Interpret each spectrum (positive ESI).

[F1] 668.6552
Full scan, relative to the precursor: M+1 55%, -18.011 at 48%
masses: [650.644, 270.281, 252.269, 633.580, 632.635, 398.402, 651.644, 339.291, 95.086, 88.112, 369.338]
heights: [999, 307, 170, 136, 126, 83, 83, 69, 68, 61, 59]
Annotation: Likely formula C42H85NO4 ([M+H]+, ion C42H86NO4+). Class: Sphingolipids. Confidence 0.98. Retention time: 1147 s. CE 30.
Fragment ions: m/z 88.112 C5H14N+; m/z 95.086 C7H11+; m/z 650.644 C42H84NO3+ (loss of H2O)

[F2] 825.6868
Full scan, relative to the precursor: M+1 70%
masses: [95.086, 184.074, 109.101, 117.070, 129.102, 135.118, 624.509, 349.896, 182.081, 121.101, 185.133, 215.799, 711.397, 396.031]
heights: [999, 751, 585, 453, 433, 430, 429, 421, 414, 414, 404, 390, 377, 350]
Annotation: Precursor ion composition C48H94N2O6P+; no structure assigned. Retention time: 1148 s. CE 30.
Fragment ions: m/z 95.086 C7H11+; m/z 109.101 C8H13+; m/z 117.070 C9H9+; m/z 121.101 C9H13+; m/z 129.102 C6H13N2O+; m/z 135.118 C10H15+; m/z 182.081 C9H12NO3+; m/z 184.074 C5H15NO4P+; m/z 624.509 C37H71NO4P+

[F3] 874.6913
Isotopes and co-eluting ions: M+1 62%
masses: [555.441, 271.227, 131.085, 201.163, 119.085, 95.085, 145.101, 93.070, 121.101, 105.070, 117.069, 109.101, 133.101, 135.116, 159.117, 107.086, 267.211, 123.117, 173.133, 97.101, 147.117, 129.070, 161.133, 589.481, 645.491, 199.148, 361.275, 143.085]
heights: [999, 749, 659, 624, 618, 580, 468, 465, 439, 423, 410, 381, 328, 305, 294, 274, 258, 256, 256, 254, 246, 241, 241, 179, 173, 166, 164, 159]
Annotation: Tentative composition C56H92NO6+. Retention time: 1147 s. CE 30.
Fragment ions: m/z 93.070 C7H9+; m/z 95.085 C7H11+; m/z 97.101 C7H13+; m/z 105.070 C8H9+; m/z 107.086 C8H11+; m/z 109.101 C8H13+; m/z 117.069 C9H9+; m/z 119.085 C9H11+; m/z 121.101 C9H13+; m/z 123.117 C9H15+; m/z 129.070 C10H9+; m/z 131.085 C10H11+; m/z 133.101 C10H13+; m/z 135.116 C10H15+; m/z 143.085 C11H11+; m/z 145.101 C11H13+; m/z 147.117 C11H15+; m/z 159.117 C12H15+; m/z 161.133 C12H17+; m/z 173.133 C13H17+; m/z 199.148 C15H19+; m/z 201.163 C15H21+; m/z 271.227 C16H31O3+; m/z 361.275 C26H35N+•; m/z 555.441 C36H59O4+; m/z 589.481 C37H65O5+

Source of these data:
Sample origin: Caenorhabditis elegans
Instrument: Thermo Orbitrap ID-X Tribrid
Study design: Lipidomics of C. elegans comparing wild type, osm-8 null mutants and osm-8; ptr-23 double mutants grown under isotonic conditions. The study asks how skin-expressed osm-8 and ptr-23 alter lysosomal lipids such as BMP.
Sample: time: day 1 adult; material: whole worms (day 1 adults); medium: NGM plates with OP50, 51 mM NaCl; method: positive mode lipidomics, C18; genotype: wild type
Study: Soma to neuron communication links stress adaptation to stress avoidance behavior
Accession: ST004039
